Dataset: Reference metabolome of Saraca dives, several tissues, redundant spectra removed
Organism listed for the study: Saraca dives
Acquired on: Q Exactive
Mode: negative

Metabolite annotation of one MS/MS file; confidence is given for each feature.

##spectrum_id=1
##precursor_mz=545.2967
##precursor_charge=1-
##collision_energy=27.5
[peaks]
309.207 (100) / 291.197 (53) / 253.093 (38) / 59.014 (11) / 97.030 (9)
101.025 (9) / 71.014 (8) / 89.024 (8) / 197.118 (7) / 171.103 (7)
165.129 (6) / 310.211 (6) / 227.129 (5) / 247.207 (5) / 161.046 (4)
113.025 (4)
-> Ion formula C27H45O11-; adduct and structure open. (p = 0.96)

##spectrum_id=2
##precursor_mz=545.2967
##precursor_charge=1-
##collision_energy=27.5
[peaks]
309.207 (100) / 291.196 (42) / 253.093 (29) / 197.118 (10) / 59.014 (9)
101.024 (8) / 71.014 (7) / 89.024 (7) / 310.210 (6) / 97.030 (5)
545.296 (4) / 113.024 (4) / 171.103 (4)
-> Ion formula C27H45O11-; adduct and structure open. (p = 0.96)

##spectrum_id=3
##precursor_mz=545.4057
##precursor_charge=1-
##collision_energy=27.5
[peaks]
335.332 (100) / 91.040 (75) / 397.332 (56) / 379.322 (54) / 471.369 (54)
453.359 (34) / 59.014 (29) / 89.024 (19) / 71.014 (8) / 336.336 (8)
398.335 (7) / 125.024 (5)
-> Ion formula C30H57O8-; adduct and structure open. (p = 1.00)

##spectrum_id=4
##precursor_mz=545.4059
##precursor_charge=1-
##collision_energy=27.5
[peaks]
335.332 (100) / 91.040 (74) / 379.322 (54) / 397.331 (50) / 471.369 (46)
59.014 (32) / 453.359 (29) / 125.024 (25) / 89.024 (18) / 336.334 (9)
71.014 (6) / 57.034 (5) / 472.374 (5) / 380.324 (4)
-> Assigned ions: 335.332 C23H43O-, 91.040 C3H7O3-. Ion formula C30H57O8-; adduct and structure open. (p = 1.00)

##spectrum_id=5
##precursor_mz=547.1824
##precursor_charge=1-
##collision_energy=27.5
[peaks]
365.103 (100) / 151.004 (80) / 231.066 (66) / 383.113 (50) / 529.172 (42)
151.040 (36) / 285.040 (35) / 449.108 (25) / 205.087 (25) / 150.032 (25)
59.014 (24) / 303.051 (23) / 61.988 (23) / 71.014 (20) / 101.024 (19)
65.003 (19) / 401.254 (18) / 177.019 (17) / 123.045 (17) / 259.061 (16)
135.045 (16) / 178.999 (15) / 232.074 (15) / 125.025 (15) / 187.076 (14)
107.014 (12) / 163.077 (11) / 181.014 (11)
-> Ion formula C27H31O12-; adduct and structure open. (p = 0.99)

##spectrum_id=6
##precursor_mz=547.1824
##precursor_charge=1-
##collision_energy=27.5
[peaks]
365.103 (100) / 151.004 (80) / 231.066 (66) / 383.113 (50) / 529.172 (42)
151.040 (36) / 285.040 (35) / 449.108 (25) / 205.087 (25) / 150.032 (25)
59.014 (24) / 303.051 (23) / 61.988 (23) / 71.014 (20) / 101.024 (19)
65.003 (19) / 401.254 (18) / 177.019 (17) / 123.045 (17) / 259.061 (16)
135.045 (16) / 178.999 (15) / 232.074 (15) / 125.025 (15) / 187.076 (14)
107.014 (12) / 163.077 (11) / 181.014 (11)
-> Ion formula C27H31O12-; adduct and structure open. (p = 0.99)

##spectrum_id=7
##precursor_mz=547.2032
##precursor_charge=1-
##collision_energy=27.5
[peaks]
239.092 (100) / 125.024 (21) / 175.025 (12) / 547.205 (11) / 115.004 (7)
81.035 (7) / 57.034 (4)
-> Assigned ions: 239.092 C12H15O5-, 175.025 C6H7O6-, 125.024 C6H5O3-, 115.004 C4H3O4-. Ion formula C24H35O14-; adduct and structure open. (p = 0.99)

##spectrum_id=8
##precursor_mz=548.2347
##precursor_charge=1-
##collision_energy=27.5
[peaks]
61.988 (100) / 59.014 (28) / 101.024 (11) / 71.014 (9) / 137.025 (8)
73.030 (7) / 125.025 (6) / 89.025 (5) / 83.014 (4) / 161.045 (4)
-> Fragments: 137.025 C7H5O3-, 125.025 C6H5O3-, 101.024 C4H5O3-, 73.030 C3H5O2-, 71.014 C3H3O2-, 59.014 C2H3O2-. Tentative composition C24H38NO13-. (p = 0.57)

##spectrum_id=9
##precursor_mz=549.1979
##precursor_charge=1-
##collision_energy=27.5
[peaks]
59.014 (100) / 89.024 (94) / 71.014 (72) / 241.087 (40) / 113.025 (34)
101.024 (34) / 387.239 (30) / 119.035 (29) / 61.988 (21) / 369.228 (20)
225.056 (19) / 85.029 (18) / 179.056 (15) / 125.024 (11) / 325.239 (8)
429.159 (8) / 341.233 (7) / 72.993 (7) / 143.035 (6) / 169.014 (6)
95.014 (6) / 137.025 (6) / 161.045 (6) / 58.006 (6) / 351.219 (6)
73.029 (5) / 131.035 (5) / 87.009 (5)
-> Main product ions: 241.087 C15H13O3-, 113.025 C5H5O3-, 101.024 C4H5O3-, 89.024 C3H5O3-, 71.014 C3H3O2-, 59.014 C2H3O2-. Ion formula C27H33O12-; adduct and structure open. (p = 0.98)

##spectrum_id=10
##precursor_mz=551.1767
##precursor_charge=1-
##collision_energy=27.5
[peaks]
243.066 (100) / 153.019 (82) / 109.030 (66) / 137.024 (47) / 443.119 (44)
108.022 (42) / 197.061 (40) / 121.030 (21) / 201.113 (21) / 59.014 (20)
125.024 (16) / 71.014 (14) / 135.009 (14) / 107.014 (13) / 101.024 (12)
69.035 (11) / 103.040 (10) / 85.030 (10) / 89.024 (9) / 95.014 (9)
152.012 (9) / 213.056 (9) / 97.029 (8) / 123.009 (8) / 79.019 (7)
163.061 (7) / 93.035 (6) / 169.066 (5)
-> Ion C26H31O13-, likely [M-H]- of C26H32O13; structure open. (p = 1.00)

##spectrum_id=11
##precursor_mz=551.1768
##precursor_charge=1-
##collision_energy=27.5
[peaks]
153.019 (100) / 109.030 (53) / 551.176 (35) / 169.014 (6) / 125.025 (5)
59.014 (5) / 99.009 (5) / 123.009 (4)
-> Main product ions: 169.014 C7H5O5-, 153.019 C7H5O4-, 125.025 C6H5O3-, 109.030 C6H5O2-, 99.009 C4H3O3-, 59.014 C2H3O2-. Ion C26H31O13-, likely [M-H]- of C26H32O13; structure open. (p = 0.82)

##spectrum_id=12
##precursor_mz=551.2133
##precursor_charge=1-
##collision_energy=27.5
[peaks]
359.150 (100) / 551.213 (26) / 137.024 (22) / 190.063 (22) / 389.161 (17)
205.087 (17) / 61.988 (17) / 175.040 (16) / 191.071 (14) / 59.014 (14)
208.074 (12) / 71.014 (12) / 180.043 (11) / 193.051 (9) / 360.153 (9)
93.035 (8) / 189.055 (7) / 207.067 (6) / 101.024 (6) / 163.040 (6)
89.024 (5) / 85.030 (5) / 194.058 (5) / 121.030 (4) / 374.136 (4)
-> Ion formula C27H35O12-; adduct and structure open. (p = 1.00)

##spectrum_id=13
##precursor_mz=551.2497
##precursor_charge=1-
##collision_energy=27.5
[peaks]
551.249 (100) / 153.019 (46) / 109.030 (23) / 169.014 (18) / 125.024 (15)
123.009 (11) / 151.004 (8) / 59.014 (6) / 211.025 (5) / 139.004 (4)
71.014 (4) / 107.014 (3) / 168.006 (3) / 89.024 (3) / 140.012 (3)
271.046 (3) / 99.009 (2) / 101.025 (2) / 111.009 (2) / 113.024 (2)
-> Ion C28H39O11-, likely [M-H]- of C28H40O11; structure open. (p = 0.94)

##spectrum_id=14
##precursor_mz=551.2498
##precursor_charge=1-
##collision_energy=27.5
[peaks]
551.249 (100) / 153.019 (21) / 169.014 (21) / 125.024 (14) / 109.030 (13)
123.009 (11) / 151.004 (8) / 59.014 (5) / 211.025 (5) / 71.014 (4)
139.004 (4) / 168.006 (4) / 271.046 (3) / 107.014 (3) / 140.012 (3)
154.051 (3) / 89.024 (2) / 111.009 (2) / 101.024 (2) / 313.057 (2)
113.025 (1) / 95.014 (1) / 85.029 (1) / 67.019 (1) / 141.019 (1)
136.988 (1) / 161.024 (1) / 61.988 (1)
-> Ion C28H39O11-, likely [M-H]- of C28H40O11; structure open. (p = 0.96)

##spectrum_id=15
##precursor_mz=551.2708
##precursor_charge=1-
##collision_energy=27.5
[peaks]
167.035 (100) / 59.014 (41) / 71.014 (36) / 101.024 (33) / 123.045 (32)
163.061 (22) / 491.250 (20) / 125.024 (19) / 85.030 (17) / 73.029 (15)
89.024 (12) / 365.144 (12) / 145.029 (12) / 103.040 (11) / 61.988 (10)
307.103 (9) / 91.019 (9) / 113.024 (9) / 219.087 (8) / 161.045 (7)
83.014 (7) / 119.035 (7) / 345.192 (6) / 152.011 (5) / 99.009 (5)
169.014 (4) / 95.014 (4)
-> Ion formula C25H43O13-; adduct and structure open. (p = 0.98)

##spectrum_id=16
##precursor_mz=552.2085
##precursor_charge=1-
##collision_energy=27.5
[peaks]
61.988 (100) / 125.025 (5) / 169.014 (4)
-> Fragments: 169.014 C7H5O5-, 125.025 C6H5O3-. Precursor ion composition C26H34NO12-; no structure assigned.

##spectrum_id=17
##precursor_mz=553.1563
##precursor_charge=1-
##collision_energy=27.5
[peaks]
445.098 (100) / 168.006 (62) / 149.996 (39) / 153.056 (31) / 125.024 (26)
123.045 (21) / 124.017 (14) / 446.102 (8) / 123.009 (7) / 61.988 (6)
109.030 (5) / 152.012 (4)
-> Ion C25H29O14-, likely [M-H]- of C25H30O14; structure open. (p = 0.97)

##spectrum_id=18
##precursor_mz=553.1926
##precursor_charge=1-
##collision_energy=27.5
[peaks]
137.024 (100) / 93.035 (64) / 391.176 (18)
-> Fragments: 391.176 C21H27O7-, 137.024 C7H5O3-, 93.035 C6H5O-. Ion formula C26H33O13-; adduct and structure open. (p = 0.96)

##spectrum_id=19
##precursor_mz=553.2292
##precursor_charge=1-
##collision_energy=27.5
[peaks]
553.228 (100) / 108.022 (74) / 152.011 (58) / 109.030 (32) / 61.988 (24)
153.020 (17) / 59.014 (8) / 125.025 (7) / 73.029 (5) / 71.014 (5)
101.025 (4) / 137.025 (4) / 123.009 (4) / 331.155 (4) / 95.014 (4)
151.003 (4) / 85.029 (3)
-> Assigned ions: 153.020 C7H5O4-, 109.030 C6H5O2-, 59.014 C2H3O2-. Ion formula C27H37O12-; adduct and structure open. (p = 0.98)

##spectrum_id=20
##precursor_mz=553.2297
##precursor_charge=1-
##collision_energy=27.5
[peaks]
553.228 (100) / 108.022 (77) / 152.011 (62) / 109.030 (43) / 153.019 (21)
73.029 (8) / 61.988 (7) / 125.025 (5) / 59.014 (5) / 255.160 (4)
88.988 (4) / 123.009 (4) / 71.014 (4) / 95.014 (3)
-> Ion formula C27H37O12-; adduct and structure open. (p = 0.98)

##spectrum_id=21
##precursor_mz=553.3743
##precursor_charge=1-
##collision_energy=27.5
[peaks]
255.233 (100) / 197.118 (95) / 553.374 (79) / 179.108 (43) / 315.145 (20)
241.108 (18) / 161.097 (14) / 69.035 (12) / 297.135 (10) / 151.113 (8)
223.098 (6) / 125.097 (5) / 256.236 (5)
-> Peaks explained: 255.233 C16H31O2-, 197.118 C11H17O3-. Ion formula C31H53O8-; adduct and structure open. (p = 0.99)

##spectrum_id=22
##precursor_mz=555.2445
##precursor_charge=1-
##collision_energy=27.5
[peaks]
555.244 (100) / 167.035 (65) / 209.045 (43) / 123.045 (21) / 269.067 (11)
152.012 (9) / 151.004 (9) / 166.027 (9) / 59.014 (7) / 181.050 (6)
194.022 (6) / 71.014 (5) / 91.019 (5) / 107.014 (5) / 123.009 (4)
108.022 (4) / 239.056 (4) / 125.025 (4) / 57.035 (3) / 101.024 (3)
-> Ion C27H39O12-, likely [M-H]- of C27H40O12; structure open. (p = 0.97)
